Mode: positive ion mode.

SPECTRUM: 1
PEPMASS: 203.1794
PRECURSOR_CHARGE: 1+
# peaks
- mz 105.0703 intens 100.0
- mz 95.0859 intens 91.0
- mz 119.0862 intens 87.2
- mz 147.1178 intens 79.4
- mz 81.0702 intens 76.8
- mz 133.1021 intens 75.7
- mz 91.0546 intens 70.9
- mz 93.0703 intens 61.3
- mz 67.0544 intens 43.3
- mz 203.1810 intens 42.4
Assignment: The ion is C15H23+. (p = 1.00). RT = 394 s.
Annotated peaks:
- 203.1810 = C15H23+ precursor
- 119.0862 = C9H11+ (C6H12 lost)
- 105.0703 = C8H9+ (C7H14 lost)
- 95.0859 = C7H11+ (C8H12 lost)
- 93.0703 = C7H9+ (C8H14 lost)
- 91.0546 = C7H7+ (C8H16 lost)
- 81.0702 = C6H9+ (C9H14 lost)
- 67.0544 = C5H7+ (C10H16 lost)

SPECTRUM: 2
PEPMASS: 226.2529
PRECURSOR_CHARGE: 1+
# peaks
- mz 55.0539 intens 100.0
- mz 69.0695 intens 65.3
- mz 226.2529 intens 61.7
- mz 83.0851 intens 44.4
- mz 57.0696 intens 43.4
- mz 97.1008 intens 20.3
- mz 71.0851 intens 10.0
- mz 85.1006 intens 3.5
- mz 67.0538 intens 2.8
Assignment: The ion is C15H32N+. (p = 1.00). RT = 546 s.
Annotated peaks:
- 226.2529 = C15H32N+ precursor
- 97.1008 = C7H13+ (C8H19N lost)
- 83.0851 = C6H11+ (C9H21N lost)
- 71.0851 = C5H11+ (C10H21N lost)
- 69.0695 = C5H9+ (C10H23N lost)
- 57.0696 = C4H9+ (C11H23N lost)
- 55.0539 = C4H7+ (C11H25N lost)

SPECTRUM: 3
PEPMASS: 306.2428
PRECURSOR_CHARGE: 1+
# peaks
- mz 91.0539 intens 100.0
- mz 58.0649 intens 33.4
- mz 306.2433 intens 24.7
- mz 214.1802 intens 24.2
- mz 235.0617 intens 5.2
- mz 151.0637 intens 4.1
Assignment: Likely formula C19H32NO2 ([M]+, ion C19H32NO2+). Class: Benzene and substituted derivatives. (p = 0.97). RT = 347 s.
Annotated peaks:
- 306.2433 = C19H32NO2+ precursor
- 214.1802 = C12H24NO2+ (C7H8 lost)
- 91.0539 = C7H7+
- 58.0649 = C3H8N+
Possible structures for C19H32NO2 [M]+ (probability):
- C[N+](C)(CCCCCCCCCC(=O)O)Cc1ccccc1 (in silico) 0.21
- other 0.79

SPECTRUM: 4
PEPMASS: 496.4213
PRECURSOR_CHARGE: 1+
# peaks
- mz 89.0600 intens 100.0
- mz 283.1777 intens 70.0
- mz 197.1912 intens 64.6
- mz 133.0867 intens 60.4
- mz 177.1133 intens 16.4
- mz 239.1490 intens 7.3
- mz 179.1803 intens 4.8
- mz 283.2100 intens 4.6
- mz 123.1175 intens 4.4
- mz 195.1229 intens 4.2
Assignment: Not annotated. RT = 580 s

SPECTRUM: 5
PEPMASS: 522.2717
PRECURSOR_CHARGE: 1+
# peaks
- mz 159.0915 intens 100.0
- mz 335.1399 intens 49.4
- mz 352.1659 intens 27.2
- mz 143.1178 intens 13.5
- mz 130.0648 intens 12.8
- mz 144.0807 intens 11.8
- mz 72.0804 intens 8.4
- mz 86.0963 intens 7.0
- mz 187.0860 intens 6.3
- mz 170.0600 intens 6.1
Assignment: Likely formula C28H35N5O5 ([M+H]+, ion C28H36N5O5+). Class: Polypeptides. (p = 1.00). RT = 324 s.
Annotated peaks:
- 352.1659 = C20H22N3O3+ (C8H14N2O2 lost)
- 187.0860 = C11H11N2O+
- 170.0600 = C11H8NO+
- 159.0915 = C10H11N2+
- 144.0807 = C10H10N+
- 143.1178 = C7H15N2O+
- 130.0648 = C9H8N+
- 86.0963 = C5H12N+
- 72.0804 = C4H10N+
Possible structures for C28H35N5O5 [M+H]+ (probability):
- CC(C)CC(N)C(=O)NCC(=O)NC(Cc1c[nH]c2ccccc12)C(=O)NC(Cc1ccccc1)C(=O)O (in silico) 0.15
- other 0.85

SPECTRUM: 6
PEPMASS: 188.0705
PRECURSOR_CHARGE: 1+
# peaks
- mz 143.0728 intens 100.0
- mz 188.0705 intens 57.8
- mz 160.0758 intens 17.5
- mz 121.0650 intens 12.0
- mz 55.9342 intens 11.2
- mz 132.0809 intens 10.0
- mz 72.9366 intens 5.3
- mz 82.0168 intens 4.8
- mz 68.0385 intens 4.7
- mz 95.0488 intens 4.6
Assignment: The ion is C11H10NO2+. (p = 0.95). RT = 380 s.
Annotated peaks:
- 188.0705 = C11H10NO2+ precursor
- 160.0758 = C10H10NO+ (CO lost)
- 143.0728 = C10H9N+•
- 132.0809 = C9H10N+ (C2O2 lost)
- 121.0650 = C8H9O+ (C3HNO lost)
- 95.0488 = C6H7O+ (C5H3NO lost)

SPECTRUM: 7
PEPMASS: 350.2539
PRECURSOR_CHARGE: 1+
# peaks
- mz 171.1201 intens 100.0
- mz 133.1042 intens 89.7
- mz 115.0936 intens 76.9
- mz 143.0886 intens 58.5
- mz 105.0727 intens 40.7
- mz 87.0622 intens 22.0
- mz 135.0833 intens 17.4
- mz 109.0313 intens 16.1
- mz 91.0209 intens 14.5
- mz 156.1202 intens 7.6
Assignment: No confident match or formula. RT = 540 s

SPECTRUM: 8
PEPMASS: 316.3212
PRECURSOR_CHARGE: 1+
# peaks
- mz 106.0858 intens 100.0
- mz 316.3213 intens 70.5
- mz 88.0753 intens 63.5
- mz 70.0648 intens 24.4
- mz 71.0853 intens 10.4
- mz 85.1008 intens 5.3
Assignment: The ion is C19H42NO2+. (p = 1.00). RT = 556 s.
Annotated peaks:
- 316.3213 = C19H42NO2+ precursor
- 85.1008 = C6H13+
- 71.0853 = C5H11+

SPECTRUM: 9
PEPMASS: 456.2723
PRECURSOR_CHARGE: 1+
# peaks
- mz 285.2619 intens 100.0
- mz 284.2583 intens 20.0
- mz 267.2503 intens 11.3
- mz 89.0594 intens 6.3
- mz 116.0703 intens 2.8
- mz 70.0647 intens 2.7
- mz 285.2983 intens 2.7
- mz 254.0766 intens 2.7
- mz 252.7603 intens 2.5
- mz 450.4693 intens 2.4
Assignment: Unassigned. RT = 576 s

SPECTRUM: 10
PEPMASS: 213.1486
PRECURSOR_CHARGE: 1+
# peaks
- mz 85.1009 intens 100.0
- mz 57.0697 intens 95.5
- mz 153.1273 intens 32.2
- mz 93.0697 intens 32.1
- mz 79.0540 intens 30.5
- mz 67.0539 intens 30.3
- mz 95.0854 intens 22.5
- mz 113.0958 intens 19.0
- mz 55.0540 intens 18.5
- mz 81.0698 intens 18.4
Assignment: The ion is C12H21O3+. (p = 0.99). RT = 434 s.
Annotated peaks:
- 153.1273 = C10H17O+ (C2H4O2 lost)
- 113.0958 = C7H13O+ (C5H8O2 lost)
- 95.0854 = C7H11+ (C5H10O3 lost)
- 93.0697 = C7H9+ (C5H12O3 lost)
- 85.1009 = C6H13+ (C6H8O3 lost)
- 81.0698 = C6H9+ (C6H12O3 lost)
- 79.0540 = C6H7+ (C6H14O3 lost)
- 67.0539 = C5H7+ (C7H14O3 lost)
- 57.0697 = C4H9+ (C8H12O3 lost)
- 55.0540 = C4H7+ (C8H14O3 lost)

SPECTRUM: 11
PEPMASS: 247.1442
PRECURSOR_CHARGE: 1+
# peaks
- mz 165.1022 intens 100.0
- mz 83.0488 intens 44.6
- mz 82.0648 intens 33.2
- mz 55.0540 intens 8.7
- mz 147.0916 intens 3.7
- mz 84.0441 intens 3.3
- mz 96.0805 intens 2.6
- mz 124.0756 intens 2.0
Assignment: The ion is C14H19N2O2+. (p = 0.99). RT = 343 s.
Annotated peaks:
- 165.1022 = C9H13N2O+ (C5H6O lost)
- 83.0488 = C5H7O+ (C9H12N2O lost)
- 82.0648 = C5H8N+ (C9H11NO2 lost)
- 55.0540 = C4H7+ (C10H12N2O2 lost)

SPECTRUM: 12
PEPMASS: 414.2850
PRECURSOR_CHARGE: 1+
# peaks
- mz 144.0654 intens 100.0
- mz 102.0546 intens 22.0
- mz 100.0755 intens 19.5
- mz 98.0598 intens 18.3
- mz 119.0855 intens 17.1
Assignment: The ion is C22H40NO6+. (p = 0.97). RT = 555 s.
Annotated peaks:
- 144.0654 = C6H10NO3+
- 119.0855 = C9H11+
- 102.0546 = C4H8NO2+
- 100.0755 = C5H10NO+
- 98.0598 = C5H8NO+

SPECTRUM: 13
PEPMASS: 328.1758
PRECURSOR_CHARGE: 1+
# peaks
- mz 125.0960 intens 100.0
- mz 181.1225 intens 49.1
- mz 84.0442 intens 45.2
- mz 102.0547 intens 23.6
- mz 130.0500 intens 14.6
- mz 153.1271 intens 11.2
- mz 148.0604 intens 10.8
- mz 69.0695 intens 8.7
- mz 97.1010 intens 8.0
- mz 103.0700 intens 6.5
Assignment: The ion is C16H26NO6+. Class: Carboxylic acids and derivatives. (p = 1.00). RT = 391 s.
Annotated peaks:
- 181.1225 = C11H17O2+ (C5H9NO4 lost)
- 153.1271 = C10H17O+ (C6H9NO5 lost)
- 148.0604 = C5H10NO4+ (C11H16O2 lost)
- 130.0500 = C5H8NO3+ (C11H18O3 lost)
- 125.0960 = C8H13O+
- 102.0547 = C4H8NO2+
- 97.1010 = C7H13+
- 84.0442 = C4H6NO+
- 69.0695 = C5H9+

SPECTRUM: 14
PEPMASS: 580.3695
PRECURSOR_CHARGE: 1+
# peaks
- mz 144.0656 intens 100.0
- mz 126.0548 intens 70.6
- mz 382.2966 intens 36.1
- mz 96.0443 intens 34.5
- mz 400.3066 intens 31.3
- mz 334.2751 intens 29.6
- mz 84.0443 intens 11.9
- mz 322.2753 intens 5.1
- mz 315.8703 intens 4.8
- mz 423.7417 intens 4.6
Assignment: Likely formula C28H53NO11 ([M+H]+, ion C28H54NO11+). Class: Organooxygen compounds. (p = 0.99). RT = 556 s.
Annotated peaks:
- 400.3066 = C22H42NO5+ (C6H12O6 lost)
- 144.0656 = C6H10NO3+
- 126.0548 = C6H8NO2+
- 96.0443 = C5H6NO+
- 84.0443 = C4H6NO+
Possible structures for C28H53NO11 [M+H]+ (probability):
- CCCCCCCCCCCCCCCC(=O)NC1C(OC2OC(CO)C(O)C(O)C2O)OC(CO)C(O)C1O (in silico) 0.09
- CCCCCCCCCCCCCCCC(=O)NC1C(O)OC(CO)C(OC2OC(CO)C(O)C(O)C2O)C1O (in silico) 0.07
- CCCCCCCCCCCCCCCC(=O)NC1C(OC2C(O)C(O)C(O)C(O)C2O)OC(CO)C(O)C1O (in silico) 0.03
- other 0.81

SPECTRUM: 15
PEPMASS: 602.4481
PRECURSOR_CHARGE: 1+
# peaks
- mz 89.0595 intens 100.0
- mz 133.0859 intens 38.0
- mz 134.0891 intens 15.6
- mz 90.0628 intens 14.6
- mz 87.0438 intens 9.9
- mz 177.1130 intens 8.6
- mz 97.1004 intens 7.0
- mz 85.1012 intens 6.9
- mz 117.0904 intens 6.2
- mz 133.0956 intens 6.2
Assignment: Likely formula C29H60O11 ([M+NH4]+, ion C29H64NO11+). Class: Organooxygen compounds. (p = 0.94). RT = 589 s.
Annotated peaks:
- 133.0859 = C6H13O3+
- 117.0904 = C6H13O2+
- 97.1004 = C7H13+
- 89.0595 = C4H9O2+
- 87.0438 = C4H7O2+
- 85.1012 = C6H13+
Possible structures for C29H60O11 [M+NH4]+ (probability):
- CCCCCCCCCOCCOCCOCCOCCOCCOCCOCCOCCOCCOCCO 0.49
- other 0.51

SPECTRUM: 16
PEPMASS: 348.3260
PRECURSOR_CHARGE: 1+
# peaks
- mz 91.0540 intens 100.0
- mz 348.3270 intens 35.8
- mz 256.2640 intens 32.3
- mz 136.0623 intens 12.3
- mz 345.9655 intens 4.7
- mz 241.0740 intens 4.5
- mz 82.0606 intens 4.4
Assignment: The ion is C23H42NO+. Class: Benzene and substituted derivatives. (p = 1.00). RT = 492 s.
Annotated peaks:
- 348.3270 = C23H42NO+ precursor
- 256.2640 = C16H34NO+ (C7H8 lost)
- 91.0540 = C7H7+

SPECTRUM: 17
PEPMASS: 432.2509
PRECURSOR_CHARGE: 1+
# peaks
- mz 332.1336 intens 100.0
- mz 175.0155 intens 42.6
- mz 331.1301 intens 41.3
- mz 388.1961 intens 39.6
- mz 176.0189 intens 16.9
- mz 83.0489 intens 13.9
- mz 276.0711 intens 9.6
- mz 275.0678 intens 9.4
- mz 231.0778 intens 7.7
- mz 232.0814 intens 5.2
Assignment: Not annotated. RT = 549 s

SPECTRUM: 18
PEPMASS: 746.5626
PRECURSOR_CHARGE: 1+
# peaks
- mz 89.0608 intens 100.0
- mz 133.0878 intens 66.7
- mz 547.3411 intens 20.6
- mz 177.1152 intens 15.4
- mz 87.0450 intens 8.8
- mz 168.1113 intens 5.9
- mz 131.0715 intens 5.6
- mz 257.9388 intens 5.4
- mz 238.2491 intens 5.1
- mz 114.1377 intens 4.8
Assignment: Not annotated. RT = 564 s

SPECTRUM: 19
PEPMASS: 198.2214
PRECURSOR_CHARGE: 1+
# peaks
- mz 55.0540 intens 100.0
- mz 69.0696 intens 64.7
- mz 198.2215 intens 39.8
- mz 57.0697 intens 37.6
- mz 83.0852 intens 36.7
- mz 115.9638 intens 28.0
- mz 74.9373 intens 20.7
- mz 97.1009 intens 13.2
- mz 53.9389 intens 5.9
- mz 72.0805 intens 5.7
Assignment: The ion is C13H28N+. (p = 0.99). RT = 498 s.
Annotated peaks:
- 198.2215 = C13H28N+ precursor
- 97.1009 = C7H13+ (C6H15N lost)
- 83.0852 = C6H11+ (C7H17N lost)
- 72.0805 = C4H10N+ (C9H18 lost)
- 69.0696 = C5H9+ (C8H19N lost)
- 57.0697 = C4H9+ (C9H19N lost)
- 55.0540 = C4H7+ (C9H21N lost)

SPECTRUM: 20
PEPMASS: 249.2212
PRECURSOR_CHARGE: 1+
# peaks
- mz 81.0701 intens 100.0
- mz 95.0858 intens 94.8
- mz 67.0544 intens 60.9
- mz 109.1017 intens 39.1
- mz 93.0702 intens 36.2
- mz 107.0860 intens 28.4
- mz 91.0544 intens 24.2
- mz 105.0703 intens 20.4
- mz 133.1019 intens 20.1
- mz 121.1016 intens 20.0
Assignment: The ion is C17H29O+. (p = 1.00). RT = 483 s.
Annotated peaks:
- 133.1019 = C10H13+ (C7H16O lost)
- 121.1016 = C9H13+ (C8H16O lost)
- 109.1017 = C8H13+ (C9H16O lost)
- 107.0860 = C8H11+ (C9H18O lost)
- 105.0703 = C8H9+ (C9H20O lost)
- 95.0858 = C7H11+ (C10H18O lost)
- 93.0702 = C7H9+ (C10H20O lost)
- 91.0544 = C7H7+ (C10H22O lost)
- 81.0701 = C6H9+ (C11H20O lost)
- 67.0544 = C5H7+ (C12H22O lost)

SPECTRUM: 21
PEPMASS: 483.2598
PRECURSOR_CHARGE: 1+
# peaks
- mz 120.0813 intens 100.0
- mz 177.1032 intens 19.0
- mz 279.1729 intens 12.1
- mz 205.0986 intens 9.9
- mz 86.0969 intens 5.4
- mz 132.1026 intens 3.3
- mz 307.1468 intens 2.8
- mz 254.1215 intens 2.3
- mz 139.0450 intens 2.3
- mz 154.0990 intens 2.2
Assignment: Likely formula C26H34N4O5 ([M+H]+, ion C26H35N4O5+). Class: Polypeptides. (p = 1.00). RT = 327 s.
Annotated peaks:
- 120.0813 = C8H10N+
- 86.0969 = C5H12N+

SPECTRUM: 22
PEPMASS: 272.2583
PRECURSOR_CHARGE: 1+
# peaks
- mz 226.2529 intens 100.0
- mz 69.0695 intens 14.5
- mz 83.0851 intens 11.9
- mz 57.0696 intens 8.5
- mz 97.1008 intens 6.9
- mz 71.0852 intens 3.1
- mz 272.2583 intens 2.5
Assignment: The ion is C16H34NO2+. Class: Carboxylic acids and derivatives. (p = 1.00). RT = 545 s.
Annotated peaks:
- 272.2583 = C16H34NO2+ precursor
- 226.2529 = C15H32N+ (CH2O2 lost)
- 97.1008 = C7H13+ (C9H21NO2 lost)
- 83.0851 = C6H11+ (C10H23NO2 lost)
- 69.0695 = C5H9+
- 57.0696 = C4H9+

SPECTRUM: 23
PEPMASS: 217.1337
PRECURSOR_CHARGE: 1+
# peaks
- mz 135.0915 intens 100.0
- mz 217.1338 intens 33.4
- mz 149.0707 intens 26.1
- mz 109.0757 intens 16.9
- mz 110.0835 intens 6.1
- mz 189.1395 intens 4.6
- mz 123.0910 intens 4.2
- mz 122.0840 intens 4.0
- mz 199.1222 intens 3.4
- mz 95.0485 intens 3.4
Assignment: The ion is C13H17N2O+. (p = 0.99). RT = 339 s.
Annotated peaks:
- 217.1338 = C13H17N2O+ precursor
- 149.0707 = C8H9N2O+ (C5H8 lost)
- 135.0915 = C8H11N2+ (C5H6O lost)
- 123.0910 = C7H11N2+ (C6H6O lost)
- 109.0757 = C6H9N2+ (C7H8O lost)

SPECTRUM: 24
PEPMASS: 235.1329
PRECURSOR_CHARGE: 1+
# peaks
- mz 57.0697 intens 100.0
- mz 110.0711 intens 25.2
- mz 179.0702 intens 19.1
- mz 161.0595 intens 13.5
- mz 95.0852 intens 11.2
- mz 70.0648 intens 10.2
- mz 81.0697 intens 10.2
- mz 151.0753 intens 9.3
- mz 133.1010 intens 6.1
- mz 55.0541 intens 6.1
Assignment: Precursor ion composition C14H19O3+; no structure assigned. RT = 545 s.
Annotated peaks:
- 179.0702 = C10H11O3+ (C4H8 lost)
- 161.0595 = C10H9O2+ (C4H10O lost)
- 151.0753 = C9H11O2+ (C5H8O lost)
- 133.1010 = C10H13+ (C4H6O3 lost)
- 95.0852 = C7H11+ (C7H8O3 lost)
- 81.0697 = C6H9+ (C8H10O3 lost)
- 57.0697 = C4H9+ (C10H10O3 lost)
- 55.0541 = C4H7+ (C10H12O3 lost)

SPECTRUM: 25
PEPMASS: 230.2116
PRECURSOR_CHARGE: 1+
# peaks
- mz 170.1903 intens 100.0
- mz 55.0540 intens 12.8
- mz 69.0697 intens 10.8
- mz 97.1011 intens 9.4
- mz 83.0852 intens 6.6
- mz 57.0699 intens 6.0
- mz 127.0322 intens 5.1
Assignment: Likely formula C13H27NO2 ([M+H]+, ion C13H28NO2+). Class: Carboxylic acids and derivatives. (p = 0.99). RT = 442 s.
Annotated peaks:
- 170.1903 = C11H24N+ (C2H4O2 lost)
- 97.1011 = C7H13+ (C6H15NO2 lost)
- 83.0852 = C6H11+ (C7H17NO2 lost)
- 69.0697 = C5H9+ (C8H19NO2 lost)
- 57.0699 = C4H9+ (C9H19NO2 lost)
- 55.0540 = C4H7+ (C9H21NO2 lost)

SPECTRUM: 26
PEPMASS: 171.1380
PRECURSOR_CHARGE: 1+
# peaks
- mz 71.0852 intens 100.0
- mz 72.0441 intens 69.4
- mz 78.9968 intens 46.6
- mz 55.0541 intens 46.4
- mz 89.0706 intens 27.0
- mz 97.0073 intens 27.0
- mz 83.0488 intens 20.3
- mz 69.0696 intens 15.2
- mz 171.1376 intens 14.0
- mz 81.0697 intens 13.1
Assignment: Likely formula C10H18O2 ([M+H]+, ion C10H19O2+). (p = 0.93). RT = 326 s.
Annotated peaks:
- 171.1376 = C10H19O2+ precursor
- 83.0488 = C5H7O+ (C5H12O lost)
- 81.0697 = C6H9+ (C4H10O2 lost)
- 71.0852 = C5H11+ (C5H8O2 lost)
- 69.0696 = C5H9+ (C5H10O2 lost)
- 55.0541 = C4H7+ (C6H12O2 lost)

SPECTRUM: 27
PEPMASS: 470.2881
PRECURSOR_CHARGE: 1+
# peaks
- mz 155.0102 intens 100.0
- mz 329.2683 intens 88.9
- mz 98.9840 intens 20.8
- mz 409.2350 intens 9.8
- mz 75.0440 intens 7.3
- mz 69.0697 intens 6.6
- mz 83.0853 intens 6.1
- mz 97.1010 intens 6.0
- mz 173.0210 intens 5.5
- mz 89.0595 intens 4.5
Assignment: The ion is C21H45NO8P+. Class: Glycerophospholipids. (p = 1.00). RT = 573 s.
Annotated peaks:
- 409.2350 = C19H38O7P+ (C2H7NO lost)
- 329.2683 = C19H37O4+ (C2H8NO4P lost)
- 173.0210 = C3H10O6P+
- 155.0102 = C3H8O5P+
- 98.9840 = H4O4P+
- 97.1010 = C7H13+
- 89.0595 = C4H9O2+
- 83.0853 = C6H11+
- 75.0440 = C3H7O2+
- 69.0697 = C5H9+

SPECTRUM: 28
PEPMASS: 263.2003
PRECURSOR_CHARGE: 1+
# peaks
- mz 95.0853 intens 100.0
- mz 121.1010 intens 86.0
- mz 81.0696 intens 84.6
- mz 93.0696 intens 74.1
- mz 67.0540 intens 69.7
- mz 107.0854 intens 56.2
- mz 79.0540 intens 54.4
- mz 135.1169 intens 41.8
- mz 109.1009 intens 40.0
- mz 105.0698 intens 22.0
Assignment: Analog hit: FA 18:3;O | [M+H-H2O]+ | delta -14.0157 | -CH2. (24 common, 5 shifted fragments) Ion formula C17H27O2+. RT = 511 s.
Annotated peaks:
- 135.1169 = C10H15+ (C7H12O2 lost)
- 121.1010 = C9H13+ (C8H14O2 lost)
- 109.1009 = C8H13+ (C9H14O2 lost)
- 107.0854 = C8H11+ (C9H16O2 lost)
- 105.0698 = C8H9+ (C9H18O2 lost)
- 95.0853 = C7H11+ (C10H16O2 lost)
- 93.0696 = C7H9+ (C10H18O2 lost)
- 81.0696 = C6H9+ (C11H18O2 lost)
- 79.0540 = C6H7+ (C11H20O2 lost)
- 67.0540 = C5H7+ (C12H20O2 lost)

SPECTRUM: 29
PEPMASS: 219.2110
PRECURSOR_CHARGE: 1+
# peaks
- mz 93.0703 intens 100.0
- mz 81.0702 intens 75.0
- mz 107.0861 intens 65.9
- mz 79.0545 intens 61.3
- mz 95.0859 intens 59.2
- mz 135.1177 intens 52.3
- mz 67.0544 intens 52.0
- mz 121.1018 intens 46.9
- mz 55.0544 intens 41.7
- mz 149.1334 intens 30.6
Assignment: The ion is C16H27+. (p = 0.92). RT = 588 s.
Annotated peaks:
- 121.1018 = C9H13+ (C7H14 lost)
- 107.0861 = C8H11+ (C8H16 lost)
- 95.0859 = C7H11+ (C9H16 lost)
- 93.0703 = C7H9+ (C9H18 lost)
- 81.0702 = C6H9+ (C10H18 lost)
- 79.0545 = C6H7+ (C10H20 lost)
- 67.0544 = C5H7+ (C11H20 lost)
- 55.0544 = C4H7+ (C12H20 lost)

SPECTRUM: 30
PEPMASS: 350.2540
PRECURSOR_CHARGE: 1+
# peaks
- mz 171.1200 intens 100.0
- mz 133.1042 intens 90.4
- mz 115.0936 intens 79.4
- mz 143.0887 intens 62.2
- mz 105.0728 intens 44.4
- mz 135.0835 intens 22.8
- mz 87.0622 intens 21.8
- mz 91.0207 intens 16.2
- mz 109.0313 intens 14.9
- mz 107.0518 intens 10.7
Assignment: Not annotated. RT = 544 s

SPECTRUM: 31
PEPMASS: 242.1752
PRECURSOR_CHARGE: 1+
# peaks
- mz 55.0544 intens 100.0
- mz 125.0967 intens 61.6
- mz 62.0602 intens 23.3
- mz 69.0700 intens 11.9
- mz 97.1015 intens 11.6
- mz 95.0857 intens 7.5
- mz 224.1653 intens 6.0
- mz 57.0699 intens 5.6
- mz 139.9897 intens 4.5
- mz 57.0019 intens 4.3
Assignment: Likely formula C13H23NO3 ([M+H]+, ion C13H24NO3+). Class: Organonitrogen compounds. (p = 0.97). RT = 390 s.
Annotated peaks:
- 125.0967 = C8H13O+ (C5H11NO2 lost)
- 97.1015 = C7H13+ (C6H11NO3 lost)
- 95.0857 = C7H11+ (C6H13NO3 lost)
- 69.0700 = C5H9+ (C8H15NO3 lost)
- 62.0602 = C2H8NO+ (C11H16O2 lost)
- 57.0699 = C4H9+ (C9H15NO3 lost)
- 55.0544 = C4H7+ (C9H17NO3 lost)
Possible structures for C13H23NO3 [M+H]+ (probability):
- Asenjonamide A, CCCCC=C(C)C(=O)C(C)C(=O)NCCO 0.44
- other 0.56

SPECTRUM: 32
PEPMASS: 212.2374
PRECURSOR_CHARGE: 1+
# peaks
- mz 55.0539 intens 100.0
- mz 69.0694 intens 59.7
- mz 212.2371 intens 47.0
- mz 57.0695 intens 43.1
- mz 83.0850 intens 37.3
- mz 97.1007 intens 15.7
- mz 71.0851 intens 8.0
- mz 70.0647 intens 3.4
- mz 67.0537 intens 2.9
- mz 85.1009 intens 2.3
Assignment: The ion is C14H30N+. (p = 1.00). RT = 525 s.
Annotated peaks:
- 212.2371 = C14H30N+ precursor
- 97.1007 = C7H13+ (C7H17N lost)
- 83.0850 = C6H11+ (C8H19N lost)
- 71.0851 = C5H11+ (C9H19N lost)
- 69.0694 = C5H9+ (C9H21N lost)
- 57.0695 = C4H9+ (C10H21N lost)
- 55.0539 = C4H7+ (C10H23N lost)

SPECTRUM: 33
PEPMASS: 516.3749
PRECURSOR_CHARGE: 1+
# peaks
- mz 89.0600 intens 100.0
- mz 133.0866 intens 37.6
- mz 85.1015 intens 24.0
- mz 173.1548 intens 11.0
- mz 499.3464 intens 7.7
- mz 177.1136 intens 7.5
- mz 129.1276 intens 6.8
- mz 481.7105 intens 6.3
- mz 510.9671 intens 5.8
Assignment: Likely formula C24H50O10 ([M+NH4]+, ion C24H54NO10+). Class: Organooxygen compounds. (p = 0.97). RT = 492 s.
Annotated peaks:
- 499.3464 = C24H51O10+ (NH3 lost)
- 133.0866 = C6H13O3+
- 129.1276 = C8H17O+
- 89.0600 = C4H9O2+
- 85.1015 = C6H13+
Possible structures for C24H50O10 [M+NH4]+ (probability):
- CCCCCCOCCOCCOCCOCCOCCOCCOCCOCCOCCO 0.47
- CCC(C)CCOCCOCCOCCOCCOCCOCCOCCOCCOCCO (in silico) 0.03
- other 0.50

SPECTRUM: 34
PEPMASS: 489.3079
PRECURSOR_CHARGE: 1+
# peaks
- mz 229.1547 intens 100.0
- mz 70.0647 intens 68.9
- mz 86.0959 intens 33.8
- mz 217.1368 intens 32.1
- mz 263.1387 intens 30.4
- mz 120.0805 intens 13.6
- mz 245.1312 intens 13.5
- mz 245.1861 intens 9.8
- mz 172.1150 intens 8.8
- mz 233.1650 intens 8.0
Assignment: The ion is C26H41N4O5+. Class: Polypeptides. (p = 0.91). RT = 318 s.
Annotated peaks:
- 263.1387 = C14H19N2O3+
- 245.1861 = C12H25N2O3+
- 245.1312 = C19H17+
- 233.1650 = C14H21N2O+
- 229.1547 = C11H21N2O3+
- 120.0805 = C8H10N+
- 86.0959 = C5H12N+
- 70.0647 = C4H8N+

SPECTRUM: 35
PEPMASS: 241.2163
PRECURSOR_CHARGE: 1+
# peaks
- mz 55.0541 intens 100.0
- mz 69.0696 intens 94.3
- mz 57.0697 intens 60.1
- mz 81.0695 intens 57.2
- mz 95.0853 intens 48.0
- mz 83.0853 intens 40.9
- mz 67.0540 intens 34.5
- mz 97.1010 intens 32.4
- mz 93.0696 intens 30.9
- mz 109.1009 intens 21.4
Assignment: The ion is C15H29O2+. (p = 0.99). RT = 560 s.
Annotated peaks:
- 109.1009 = C8H13+ (C7H16O2 lost)
- 97.1010 = C7H13+ (C8H16O2 lost)
- 95.0853 = C7H11+ (C8H18O2 lost)
- 93.0696 = C7H9+ (C8H20O2 lost)
- 83.0853 = C6H11+ (C9H18O2 lost)
- 81.0695 = C6H9+ (C9H20O2 lost)
- 69.0696 = C5H9+ (C10H20O2 lost)
- 67.0540 = C5H7+ (C10H22O2 lost)
- 57.0697 = C4H9+ (C11H20O2 lost)
- 55.0541 = C4H7+ (C11H22O2 lost)

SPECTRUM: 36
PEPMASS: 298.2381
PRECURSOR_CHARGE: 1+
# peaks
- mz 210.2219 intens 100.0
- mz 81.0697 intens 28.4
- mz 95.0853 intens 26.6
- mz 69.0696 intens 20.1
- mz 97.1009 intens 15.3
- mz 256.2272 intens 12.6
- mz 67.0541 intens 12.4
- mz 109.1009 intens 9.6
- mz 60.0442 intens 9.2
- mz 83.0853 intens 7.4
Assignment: The ion is C17H32NO3+. Class: Carboxylic acids and derivatives. (p = 1.00). RT = 469 s.
Annotated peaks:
- 256.2272 = C15H30NO2+ (C2H2O lost)
- 210.2219 = C14H28N+ (C3H4O3 lost)
- 109.1009 = C8H13+ (C9H19NO3 lost)
- 97.1009 = C7H13+
- 95.0853 = C7H11+
- 83.0853 = C6H11+
- 81.0697 = C6H9+
- 69.0696 = C5H9+
- 67.0541 = C5H7+
- 60.0442 = C2H6NO+

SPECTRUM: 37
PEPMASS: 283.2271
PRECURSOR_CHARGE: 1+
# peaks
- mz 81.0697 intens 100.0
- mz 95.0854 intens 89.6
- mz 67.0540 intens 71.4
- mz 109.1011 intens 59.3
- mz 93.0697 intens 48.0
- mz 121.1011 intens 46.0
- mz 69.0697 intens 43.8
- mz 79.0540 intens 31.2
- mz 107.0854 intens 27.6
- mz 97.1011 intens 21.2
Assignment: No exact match. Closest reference: FA 18:2;O ([M+H]+ 297.2424), shifted by -14.0157 (-CH2). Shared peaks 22, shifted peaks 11. Ion C17H31O3+, neutral C17H30O3. Reads as one CH2 fewer (demethylated form or lower homolog). Treat the relationship as a lead only. RT = 503 s.
Annotated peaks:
- 121.1011 = C9H13+ (C8H18O3 lost)
- 109.1011 = C8H13+ (C9H18O3 lost)
- 107.0854 = C8H11+ (C9H20O3 lost)
- 97.1011 = C7H13+ (C10H18O3 lost)
- 95.0854 = C7H11+ (C10H20O3 lost)
- 93.0697 = C7H9+ (C10H22O3 lost)
- 81.0697 = C6H9+
- 79.0540 = C6H7+
- 69.0697 = C5H9+
- 67.0540 = C5H7+

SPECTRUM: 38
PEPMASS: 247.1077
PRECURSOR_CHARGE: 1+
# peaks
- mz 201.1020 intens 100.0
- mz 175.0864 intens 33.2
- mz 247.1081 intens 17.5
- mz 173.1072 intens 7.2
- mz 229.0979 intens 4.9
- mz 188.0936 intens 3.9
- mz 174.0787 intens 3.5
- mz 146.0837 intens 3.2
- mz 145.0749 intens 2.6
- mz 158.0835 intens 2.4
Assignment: Likely formula C13H14N2O3 ([M+H]+, ion C13H15N2O3+). (p = 0.98). RT = 363 s.
Annotated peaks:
- 247.1081 = C13H15N2O3+ precursor
- 201.1020 = C12H13N2O+ (CH2O2 lost)
- 175.0864 = C10H11N2O+ (C3H4O2 lost)
- 173.1072 = C11H13N2+ (C2H2O3 lost)
Possible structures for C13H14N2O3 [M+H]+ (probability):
- Cc1nc2cccc(OC(C)C(=O)O)c2nc1C (in silico) 0.06
- 2-[(6-methoxyquinolin-8-yl)amino]propanoic acid, COc1cc(NC(C)C(=O)O)c2ncccc2c1 0.04
- other 0.90

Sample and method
Source: Amycolatopsis japonicum
MS platform: Orbitrap ID-X
Preparation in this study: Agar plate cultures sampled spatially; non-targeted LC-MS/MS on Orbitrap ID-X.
Genotype: EDDS gene deletion mutant
Setting: agar plate
Data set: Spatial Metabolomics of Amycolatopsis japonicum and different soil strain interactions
